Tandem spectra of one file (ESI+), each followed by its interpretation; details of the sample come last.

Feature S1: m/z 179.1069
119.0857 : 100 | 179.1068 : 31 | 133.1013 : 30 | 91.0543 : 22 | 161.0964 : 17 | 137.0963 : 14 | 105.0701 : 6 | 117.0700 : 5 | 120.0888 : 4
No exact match. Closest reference: 3-hydroxy-4,6-nonadienoic acid, CCC=CC=CC(O)CC(=O)O ([M+H-H2O]+ 153.0910), shifted by +26.0157 (+C2H2). That gives C11H15O2+. Likely change: C2H2 more (two carbons and a double bond). The link is tentative. RT 2.7 min.
Annotated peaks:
91.0543 = C7H7+ (C4H8O2 lost)
105.0701 = C8H9+ (C3H6O2 lost)
117.0700 = C9H9+ (C2H6O2 lost)
119.0857 = C9H11+ (C2H4O2 lost)
133.1013 = C10H13+ (CH2O2 lost)
137.0963 = C9H13O+ (C2H2O lost)
161.0964 = C11H13O+ (H2O lost)
179.1068 = precursor

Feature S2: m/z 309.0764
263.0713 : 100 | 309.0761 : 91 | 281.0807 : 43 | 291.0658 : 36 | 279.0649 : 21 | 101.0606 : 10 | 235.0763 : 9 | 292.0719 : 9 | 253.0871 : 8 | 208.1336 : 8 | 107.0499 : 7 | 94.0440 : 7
The ion is C18H13O5+. Estimated probability 1.00. RT 2.6 min.
Annotated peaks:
107.0499 = C7H7O+
235.0763 = C16H11O2+ (C2H2O3 lost)
253.0871 = C16H13O3+ (C2O2 lost)
263.0713 = C17H11O3+ (CH2O2 lost)
279.0649 = C17H11O4+ (CH2O lost)
281.0807 = C17H13O4+ (CO lost)
291.0658 = C18H11O4+ (H2O lost)
309.0761 = precursor

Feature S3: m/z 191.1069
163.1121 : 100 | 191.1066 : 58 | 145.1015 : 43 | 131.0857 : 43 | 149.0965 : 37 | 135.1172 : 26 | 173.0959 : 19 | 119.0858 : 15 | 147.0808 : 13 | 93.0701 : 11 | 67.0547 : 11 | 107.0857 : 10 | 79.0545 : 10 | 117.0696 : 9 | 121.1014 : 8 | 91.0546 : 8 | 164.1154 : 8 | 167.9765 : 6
The ion is C12H15O2+. Estimated probability 1.00. RT 2.6 min.
Annotated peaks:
67.0547 = C5H7+
79.0545 = C6H7+
91.0546 = C7H7+
93.0701 = C7H9+ (C5H6O2 lost)
107.0857 = C8H11+ (C4H4O2 lost)
117.0696 = C9H9+ (C3H6O2 lost)
119.0858 = C9H11+ (C3H4O2 lost)
121.1014 = C9H13+ (C3H2O2 lost)
131.0857 = C10H11+ (C2H4O2 lost)
135.1172 = C10H15+ (C2O2 lost)
145.1015 = C11H13+ (CH2O2 lost)
147.0808 = C10H11O+ (C2H4O lost)
149.0965 = C10H13O+ (C2H2O lost)
163.1121 = C11H15O+ (CO lost)
173.0959 = C12H13O+ (H2O lost)
191.1066 = precursor

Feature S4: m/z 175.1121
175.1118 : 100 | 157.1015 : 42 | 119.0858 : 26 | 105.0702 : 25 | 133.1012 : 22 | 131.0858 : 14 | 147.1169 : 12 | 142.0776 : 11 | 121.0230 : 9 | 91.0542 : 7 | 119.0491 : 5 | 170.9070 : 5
The ion is C12H15O+. Estimated probability 1.00. RT 2.6 min.
Annotated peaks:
91.0542 = C7H7+ (C5H8O lost)
105.0702 = C8H9+ (C4H6O lost)
119.0491 = C8H7O+ (C4H8 lost)
119.0858 = C9H11+ (C3H4O lost)
131.0858 = C10H11+ (C2H4O lost)
133.1012 = C10H13+ (C2H2O lost)
142.0776 = C11H10+•
147.1169 = C11H15+ (CO lost)
157.1015 = C12H13+ (H2O lost)
175.1118 = precursor

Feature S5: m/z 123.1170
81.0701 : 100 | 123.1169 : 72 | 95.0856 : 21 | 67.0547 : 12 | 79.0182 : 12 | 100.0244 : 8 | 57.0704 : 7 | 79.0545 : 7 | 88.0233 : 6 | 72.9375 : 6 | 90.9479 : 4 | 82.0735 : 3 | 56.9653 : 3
The ion is C9H15+. Estimated probability 1.00. RT 2.4 min.
Annotated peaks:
57.0704 = C4H9+ (C5H6 lost)
67.0547 = C5H7+ (C4H8 lost)
79.0545 = C6H7+ (C3H8 lost)
81.0701 = C6H9+ (C3H6 lost)
95.0856 = C7H11+ (C2H4 lost)
123.1169 = precursor

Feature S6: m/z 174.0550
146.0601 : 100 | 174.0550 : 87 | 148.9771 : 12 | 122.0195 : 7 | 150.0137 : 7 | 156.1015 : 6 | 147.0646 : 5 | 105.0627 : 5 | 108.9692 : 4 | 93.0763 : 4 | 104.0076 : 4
Ion C10H8NO2+, likely [M+H]+ of C10H7NO2; structure open. Estimated probability 0.97. RT 1.5 min.
Structure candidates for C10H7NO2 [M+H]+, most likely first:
2-quinolinecarboxylic acid, O=C(O)c1ccc2ccccc2n1 0.26
something else 0.74
Annotated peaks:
146.0601 = C9H8NO+ (CO lost)
174.0550 = precursor

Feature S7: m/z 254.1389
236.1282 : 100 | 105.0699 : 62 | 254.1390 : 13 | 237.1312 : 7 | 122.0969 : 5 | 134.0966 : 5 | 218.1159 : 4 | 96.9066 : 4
Ion C13H20NO4+, likely [M+H]+ of C13H19NO4; structure open. Class: Benzene and substituted derivatives. Estimated probability 0.98. RT 1.0 min.
Annotated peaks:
105.0699 = C8H9+
122.0969 = C8H12N+
134.0966 = C9H12N+
236.1282 = C13H18NO3+ (H2O lost)
254.1390 = precursor

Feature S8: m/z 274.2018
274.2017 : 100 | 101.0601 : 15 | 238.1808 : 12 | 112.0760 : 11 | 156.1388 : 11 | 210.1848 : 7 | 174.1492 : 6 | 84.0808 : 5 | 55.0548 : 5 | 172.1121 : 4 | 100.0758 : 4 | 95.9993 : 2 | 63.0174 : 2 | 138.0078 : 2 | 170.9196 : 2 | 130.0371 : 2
Ion C14H28NO4+, likely [M+H]+ of C14H27NO4; structure open. Estimated probability 0.97. RT 2.7 min.
Structure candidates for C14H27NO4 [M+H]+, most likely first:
O=C(O)CCCCCCCCNCCCCC(=O)O (in silico) 0.16
something else 0.84
Annotated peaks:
55.0548 = C4H7+
84.0808 = C5H10N+
100.0758 = C5H10NO+
101.0601 = C5H9O2+
112.0760 = C6H10NO+
156.1388 = C9H18NO+
172.1121 = C12H14N+
174.1492 = C9H20NO2+
210.1848 = C13H24NO+ (CH2O2 + H2O lost)
238.1808 = C14H24NO2+ (2 H2O lost)
274.2017 = precursor

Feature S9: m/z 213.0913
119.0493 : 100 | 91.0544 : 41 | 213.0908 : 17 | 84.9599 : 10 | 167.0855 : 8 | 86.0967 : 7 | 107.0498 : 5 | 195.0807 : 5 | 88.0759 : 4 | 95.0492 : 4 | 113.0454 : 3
The ion is C14H13O2+. Estimated probability 1.00. RT 2.4 min.
Annotated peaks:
91.0544 = C7H7+
107.0498 = C7H7O+
119.0493 = C8H7O+ (C6H6O lost)
167.0855 = C13H11+ (CH2O2 lost)
195.0807 = C14H11O+ (H2O lost)
213.0908 = precursor

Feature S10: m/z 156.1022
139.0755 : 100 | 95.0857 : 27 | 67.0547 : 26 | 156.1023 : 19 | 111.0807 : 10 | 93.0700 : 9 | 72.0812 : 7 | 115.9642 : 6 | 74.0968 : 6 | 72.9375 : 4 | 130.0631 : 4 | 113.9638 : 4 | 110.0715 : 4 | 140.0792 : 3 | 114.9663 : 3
The ion is C8H14NO2+. Estimated probability 0.99. RT 2.0 min.
Annotated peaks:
67.0547 = C5H7+ (C3H7NO2 lost)
72.0812 = C4H10N+ (C4H4O2 lost)
74.0968 = C4H12N+ (C4H2O2 lost)
93.0700 = C7H9+ (CH5NO2 lost)
95.0857 = C7H11+ (CH3NO2 lost)
111.0807 = C7H11O+ (CH3NO lost)
139.0755 = C8H11O2+ (NH3 lost)
156.1023 = precursor

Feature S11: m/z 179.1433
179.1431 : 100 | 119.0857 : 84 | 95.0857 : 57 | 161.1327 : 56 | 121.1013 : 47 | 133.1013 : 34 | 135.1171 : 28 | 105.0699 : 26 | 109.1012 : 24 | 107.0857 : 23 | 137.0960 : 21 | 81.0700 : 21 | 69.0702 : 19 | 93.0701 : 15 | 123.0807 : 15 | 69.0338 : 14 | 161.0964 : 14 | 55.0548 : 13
The ion is C12H19O+. Estimated probability 1.00. RT 2.7 min.
Annotated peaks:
55.0548 = C4H7+
69.0338 = C4H5O+
69.0702 = C5H9+
81.0700 = C6H9+ (C6H10O lost)
93.0701 = C7H9+ (C5H10O lost)
95.0857 = C7H11+ (C5H8O lost)
105.0699 = C8H9+ (C4H10O lost)
107.0857 = C8H11+ (C4H8O lost)
109.1012 = C8H13+ (C4H6O lost)
119.0857 = C9H11+ (C3H8O lost)
121.1013 = C9H13+ (C3H6O lost)
123.0807 = C8H11O+ (C4H8 lost)
133.1013 = C10H13+ (C2H6O lost)
135.1171 = C10H15+ (C2H4O lost)
137.0960 = C9H13O+ (C3H6 lost)
161.1327 = C12H17+ (H2O lost)
179.1431 = precursor

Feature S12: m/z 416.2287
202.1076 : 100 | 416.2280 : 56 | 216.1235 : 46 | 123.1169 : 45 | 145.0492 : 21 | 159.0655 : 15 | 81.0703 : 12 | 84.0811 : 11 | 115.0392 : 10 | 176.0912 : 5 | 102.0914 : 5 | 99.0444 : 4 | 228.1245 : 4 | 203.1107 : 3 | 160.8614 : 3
Ion C20H34NO8+, likely [M+H]+ of C20H33NO8; structure open. Estimated probability 0.94. RT 2.6 min.
Structure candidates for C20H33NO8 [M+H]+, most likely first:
COC(=O)CCC(=O)OC1CC(C)(C)N(CCOC(=O)CCC(=O)O)C(C)(C)C1 (in silico) 0.21
something else 0.79
Annotated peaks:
81.0703 = C6H9+
84.0811 = C5H10N+
99.0444 = C5H7O2+
102.0914 = C5H12NO+
115.0392 = C5H7O3+
123.1169 = C9H15+
145.0492 = C6H9O4+
159.0655 = C7H11O4+
176.0912 = C7H14NO4+
202.1076 = C9H16NO4+
216.1235 = C10H18NO4+
416.2280 = precursor

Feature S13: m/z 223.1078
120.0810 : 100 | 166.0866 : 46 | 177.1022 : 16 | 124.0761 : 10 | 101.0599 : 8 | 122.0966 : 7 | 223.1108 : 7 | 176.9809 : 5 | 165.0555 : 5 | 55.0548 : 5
Glycyl-phenylalanine, NCC(=O)NC(Cc1ccccc1)C(=O)O or a close isomer (C11H14N2O3, [M+H]+). Estimated probability 0.91. RT 0.8 min.
Structure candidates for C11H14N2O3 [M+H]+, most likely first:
Glycyl-phenylalanine, NCC(=O)NC(Cc1ccccc1)C(=O)O 0.91
something else 0.09
Annotated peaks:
55.0548 = C4H7+
101.0599 = C5H9O2+
120.0810 = C8H10N+
122.0966 = C8H12N+
124.0761 = C7H10NO+ (C4H5NO2 lost)
165.0555 = C9H9O3+ (C2H6N2 lost)
166.0866 = C9H12NO2+ (C2H3NO lost)
177.1022 = C10H13N2O+ (CH2O2 lost)

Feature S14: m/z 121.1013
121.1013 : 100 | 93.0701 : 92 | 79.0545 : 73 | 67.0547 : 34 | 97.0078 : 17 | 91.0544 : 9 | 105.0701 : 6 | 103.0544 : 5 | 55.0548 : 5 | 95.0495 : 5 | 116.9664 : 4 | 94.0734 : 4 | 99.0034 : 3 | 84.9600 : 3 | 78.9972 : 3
The ion is C9H13+. Estimated probability 1.00. RT 2.6 min.
Annotated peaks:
55.0548 = C4H7+ (C5H6 lost)
67.0547 = C5H7+ (C4H6 lost)
79.0545 = C6H7+ (C3H6 lost)
91.0544 = C7H7+ (C2H6 lost)
93.0701 = C7H9+ (C2H4 lost)
105.0701 = C8H9+ (CH4 lost)
121.1013 = precursor

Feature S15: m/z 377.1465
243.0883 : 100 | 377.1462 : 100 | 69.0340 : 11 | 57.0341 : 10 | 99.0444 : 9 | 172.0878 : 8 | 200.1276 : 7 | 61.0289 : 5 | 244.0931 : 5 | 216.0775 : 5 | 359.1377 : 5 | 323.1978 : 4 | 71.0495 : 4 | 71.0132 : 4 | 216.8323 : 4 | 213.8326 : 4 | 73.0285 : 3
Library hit: Riboflavin; C17H20N4O6; [M+H]+; Cc1cc2nc3c(=O)[nH]c(=O)nc-3n(CC(O)C(O)C(O)CO)c2cc1C. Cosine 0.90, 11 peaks. RT 2.5 min.
Annotated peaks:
57.0341 = C3H5O+
61.0289 = C2H5O2+
69.0340 = C4H5O+
71.0132 = C3H3O2+
71.0495 = C4H7O+
73.0285 = C3H5O2+
99.0444 = C5H7O2+
172.0878 = C10H10N3+
216.0775 = C11H10N3O2+
243.0883 = C12H11N4O2+ from *n1c2nc(=O)[nH]c(=O)c-2nc2cc(C)c(C)cc21
377.1462 = precursor

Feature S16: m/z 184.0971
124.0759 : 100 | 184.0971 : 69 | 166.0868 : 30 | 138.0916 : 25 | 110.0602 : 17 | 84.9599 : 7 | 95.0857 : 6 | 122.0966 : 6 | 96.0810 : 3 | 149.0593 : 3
Ion C9H14NO3+, likely [M+H]+ of C9H13NO3; structure open. Estimated probability 0.91. RT 2.4 min.
Structure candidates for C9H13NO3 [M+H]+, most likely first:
CC1(C)OC(=O)C2C(=O)NCCC21 0.07
O=C(O)CC12CCCN1C(=O)CC2 (in silico) 0.04
something else 0.89
Annotated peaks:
95.0857 = C7H11+ (C2H3NO3 lost)
110.0602 = C6H8NO+ (C3H6O2 lost)
122.0966 = C8H12N+ (CH2O3 lost)
124.0759 = C7H10NO+ (C2H4O2 lost)
138.0916 = C8H12NO+ (CH2O2 lost)
166.0868 = C9H12NO2+ (H2O lost)
184.0971 = precursor

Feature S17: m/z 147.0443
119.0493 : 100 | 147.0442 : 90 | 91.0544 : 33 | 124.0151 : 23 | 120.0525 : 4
The ion is C9H7O2+. Estimated probability 1.00. RT 2.5 min.
Annotated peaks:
91.0544 = C7H7+ (C2O2 lost)
119.0493 = C8H7O+ (CO lost)
147.0442 = precursor

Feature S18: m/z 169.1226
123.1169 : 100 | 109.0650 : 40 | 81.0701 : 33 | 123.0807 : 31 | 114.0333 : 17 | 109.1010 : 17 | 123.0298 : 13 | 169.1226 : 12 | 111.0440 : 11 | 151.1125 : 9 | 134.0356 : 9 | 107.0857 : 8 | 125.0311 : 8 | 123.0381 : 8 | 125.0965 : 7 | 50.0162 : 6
The ion is C10H17O2+. Estimated probability 1.00. RT 2.4 min.
Annotated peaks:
81.0701 = C6H9+ (C4H8O2 lost)
107.0857 = C8H11+ (C2H6O2 lost)
109.0650 = C7H9O+ (C3H8O lost)
109.1010 = C8H13+ (C2H4O2 lost)
111.0440 = C6H7O2+ (C4H10 lost)
123.0807 = C8H11O+ (C2H6O lost)
123.1169 = C9H15+ (CH2O2 lost)
125.0965 = C8H13O+ (C2H4O lost)
151.1125 = C10H15O+ (H2O lost)
169.1226 = precursor

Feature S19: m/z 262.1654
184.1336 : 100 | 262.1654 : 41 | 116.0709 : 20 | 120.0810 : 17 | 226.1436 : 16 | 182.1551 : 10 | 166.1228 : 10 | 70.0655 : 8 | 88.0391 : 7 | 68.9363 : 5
Ion C12H24NO5+, likely [M+H]+ of C12H23NO5; structure open. Estimated probability 0.98. RT 2.1 min.
Annotated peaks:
70.0655 = C4H8N+
88.0391 = C3H6NO2+
116.0709 = C5H10NO2+
120.0810 = C8H10N+
166.1228 = C10H16NO+ (C2H8O4 lost)
182.1551 = C11H20NO+ (CH4O4 lost)
184.1336 = C10H18NO2+ (C2H6O3 lost)
226.1436 = C12H20NO3+ (2 H2O lost)
262.1654 = precursor

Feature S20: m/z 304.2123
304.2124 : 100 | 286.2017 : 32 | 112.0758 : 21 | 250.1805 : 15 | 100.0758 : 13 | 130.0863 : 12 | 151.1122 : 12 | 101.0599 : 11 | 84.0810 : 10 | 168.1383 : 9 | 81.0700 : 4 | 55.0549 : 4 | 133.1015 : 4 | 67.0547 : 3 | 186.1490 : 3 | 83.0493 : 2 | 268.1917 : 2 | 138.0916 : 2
Ion C15H30NO5+, likely [M+H]+ of C15H29NO5; structure open. Class: Fatty Acyls. Estimated probability 0.98. RT 2.6 min.
Structure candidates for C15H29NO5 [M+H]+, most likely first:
O=C(O)CCCCCCCC(O)CNCCCCC(=O)O (in silico) 0.11
something else 0.89
Annotated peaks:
55.0549 = C4H7+
67.0547 = C5H7+
81.0700 = C6H9+
83.0493 = C5H7O+
84.0810 = C5H10N+
100.0758 = C5H10NO+
101.0599 = C5H9O2+
112.0758 = C6H10NO+
130.0863 = C6H12NO2+
133.1015 = C10H13+
138.0916 = C8H12NO+
151.1122 = C10H15O+
168.1383 = C10H18NO+
186.1490 = C10H20NO2+
250.1805 = C15H24NO2+ (3 H2O lost)
268.1917 = C15H26NO3+ (2 H2O lost)
286.2017 = C15H28NO4+ (H2O lost)
304.2124 = precursor

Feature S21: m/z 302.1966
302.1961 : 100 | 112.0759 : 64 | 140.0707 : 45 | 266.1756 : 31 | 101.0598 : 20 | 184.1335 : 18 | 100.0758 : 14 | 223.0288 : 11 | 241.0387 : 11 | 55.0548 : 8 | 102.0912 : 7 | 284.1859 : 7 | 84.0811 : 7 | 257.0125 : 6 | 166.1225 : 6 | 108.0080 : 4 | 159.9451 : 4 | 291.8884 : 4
Ion C15H28NO5+, likely [M+H]+ of C15H27NO5; structure open. Estimated probability 0.90. RT 2.6 min.
Annotated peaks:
55.0548 = C4H7+
84.0811 = C5H10N+
100.0758 = C5H10NO+
101.0598 = C5H9O2+
102.0912 = C5H12NO+
112.0759 = C6H10NO+
140.0707 = C7H10NO2+
166.1225 = C10H16NO+
184.1335 = C10H18NO2+
266.1756 = C15H24NO3+ (2 H2O lost)
284.1859 = C15H26NO4+ (H2O lost)
302.1961 = precursor

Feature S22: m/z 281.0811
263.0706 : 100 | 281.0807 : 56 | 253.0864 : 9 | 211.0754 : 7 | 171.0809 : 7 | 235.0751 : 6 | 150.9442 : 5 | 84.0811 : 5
The ion is C17H13O4+. Estimated probability 1.00. RT 2.6 min.
Annotated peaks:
211.0754 = C14H11O2+ (C3H2O2 lost)
235.0751 = C16H11O2+ (CH2O2 lost)
253.0864 = C16H13O3+ (CO lost)
263.0706 = C17H11O3+ (H2O lost)
281.0807 = precursor

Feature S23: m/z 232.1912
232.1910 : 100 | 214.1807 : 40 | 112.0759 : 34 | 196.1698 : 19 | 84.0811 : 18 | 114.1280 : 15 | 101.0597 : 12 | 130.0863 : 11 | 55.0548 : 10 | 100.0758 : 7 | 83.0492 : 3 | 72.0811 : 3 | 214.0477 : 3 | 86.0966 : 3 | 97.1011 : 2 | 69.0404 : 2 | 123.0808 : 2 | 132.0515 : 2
Ion C12H26NO3+, likely [M+H]+ of C12H25NO3; structure open. Estimated probability 0.99. RT 2.6 min.
Annotated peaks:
55.0548 = C4H7+
72.0811 = C4H10N+
83.0492 = C5H7O+
84.0811 = C5H10N+
86.0966 = C5H12N+
97.1011 = C7H13+
100.0758 = C5H10NO+
101.0597 = C5H9O2+
112.0759 = C6H10NO+
114.1280 = C7H16N+
123.0808 = C8H11O+
130.0863 = C6H12NO2+
196.1698 = C12H22NO+ (2 H2O lost)
214.1807 = C12H24NO2+ (H2O lost)
232.1910 = precursor

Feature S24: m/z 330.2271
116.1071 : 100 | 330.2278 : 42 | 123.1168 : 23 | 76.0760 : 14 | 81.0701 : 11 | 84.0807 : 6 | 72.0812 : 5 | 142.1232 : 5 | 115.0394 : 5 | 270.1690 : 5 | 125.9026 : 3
Ion C17H32NO5+, likely [M+H]+ of C17H31NO5; structure open. Estimated probability 0.96. RT 2.5 min.
Structure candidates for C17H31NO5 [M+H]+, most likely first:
COCCN1C(C)(C)CC(OC(=O)CCCC(=O)O)CC1(C)C (in silico) 0.09
COCCN1C(C)(C)CC(OC(=O)CCC(=O)OC)CC1(C)C (in silico) 0.06
something else 0.85
Annotated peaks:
72.0812 = C4H10N+
76.0760 = C3H10NO+
81.0701 = C6H9+
84.0807 = C5H10N+
115.0394 = C5H7O3+
116.1071 = C6H14NO+
123.1168 = C9H15+
142.1232 = C8H16NO+
330.2278 = precursor

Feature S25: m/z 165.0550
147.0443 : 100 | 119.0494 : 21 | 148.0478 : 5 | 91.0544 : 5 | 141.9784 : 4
The ion is C9H9O3+. Estimated probability 1.00. RT 2.5 min.
Annotated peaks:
91.0544 = C7H7+ (C2H2O3 lost)
119.0494 = C8H7O+ (CH2O2 lost)
147.0443 = C9H7O2+ (H2O lost)

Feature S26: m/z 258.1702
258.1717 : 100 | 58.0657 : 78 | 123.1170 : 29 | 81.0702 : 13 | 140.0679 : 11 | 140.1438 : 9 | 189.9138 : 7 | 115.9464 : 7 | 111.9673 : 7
Ion C13H24NO4+, likely [M+H]+ of C13H23NO4; structure open. Estimated probability 0.97. RT 0.7 min.
Structure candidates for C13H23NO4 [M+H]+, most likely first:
4-oxo-4-(2,2,6,6-tetramethylpiperidin-4-yl)oxybutanoic acid, CC1(C)CC(OC(=O)CCC(=O)O)CC(C)(C)N1 0.39
COC(=O)CC(=O)OC1CC(C)(C)NC(C)(C)C1 0.07
something else 0.54
Annotated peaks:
58.0657 = C3H8N+
81.0702 = C6H9+
123.1170 = C9H15+
140.1438 = C9H18N+
258.1717 = precursor

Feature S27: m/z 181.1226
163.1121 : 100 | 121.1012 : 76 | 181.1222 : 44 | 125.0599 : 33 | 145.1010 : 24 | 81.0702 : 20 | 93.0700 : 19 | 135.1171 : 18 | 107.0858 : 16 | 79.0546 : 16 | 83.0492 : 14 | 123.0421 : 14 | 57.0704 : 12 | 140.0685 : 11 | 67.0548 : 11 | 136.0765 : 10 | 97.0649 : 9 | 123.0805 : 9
Ion C11H17O2+, likely [M+H]+ of C11H16O2; structure open. Estimated probability 0.88. RT 2.6 min.
Structure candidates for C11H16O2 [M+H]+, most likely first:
Dihydroactinidiolide, CC1(C)CCCC2(C)OC(=O)C=C12 0.30
4-(4-methylpent-3-enyl)-2,3-dihydropyran-6-one, CC(C)=CCCC1=CC(=O)OCC1 0.05
something else 0.65
Annotated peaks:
57.0704 = C4H9+
67.0548 = C5H7+
79.0546 = C6H7+
81.0702 = C6H9+
83.0492 = C5H7O+ (C6H10O lost)
93.0700 = C7H9+ (C4H8O2 lost)
97.0649 = C6H9O+ (C5H8O lost)
107.0858 = C8H11+ (C3H6O2 lost)
121.1012 = C9H13+ (C2H4O2 lost)
123.0805 = C8H11O+ (C3H6O lost)
125.0599 = C7H9O2+ (C4H8 lost)
135.1171 = C10H15+ (CH2O2 lost)
145.1010 = C11H13+ (2 H2O lost)
163.1121 = C11H15O+ (H2O lost)
181.1222 = precursor

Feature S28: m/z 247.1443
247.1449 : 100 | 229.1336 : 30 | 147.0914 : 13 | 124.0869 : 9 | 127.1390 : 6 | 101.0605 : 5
The ion is C14H19N2O2+. Estimated probability 0.98. RT 2.4 min.
Annotated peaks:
101.0605 = C5H9O2+
147.0914 = C9H11N2+
229.1336 = C14H17N2O+ (H2O lost)
247.1449 = precursor

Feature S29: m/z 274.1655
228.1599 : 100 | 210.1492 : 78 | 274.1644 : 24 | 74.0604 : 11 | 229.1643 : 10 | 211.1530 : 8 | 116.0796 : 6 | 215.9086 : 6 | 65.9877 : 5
Ion C13H24NO5+, likely [M+H]+ of C13H23NO5; structure open. Estimated probability 0.92. RT 2.2 min.
Annotated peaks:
74.0604 = C3H8NO+
210.1492 = C12H20NO2+ (CH2O2 + H2O lost)
228.1599 = C12H22NO3+ (CH2O2 lost)
274.1644 = precursor

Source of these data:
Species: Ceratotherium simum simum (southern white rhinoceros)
Instrument: Q Exactive
Health: healthy
Method: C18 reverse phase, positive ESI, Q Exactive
Latitude and longitude as deposited: 32.88 N, 117.23 W
Extract: methanol-water (1:1)
Material: feces
Setting: zoo
Sex: female
Title: SD Zoo - Rhino fecal samples 2019
Tags: Rhino, fecal
Accession: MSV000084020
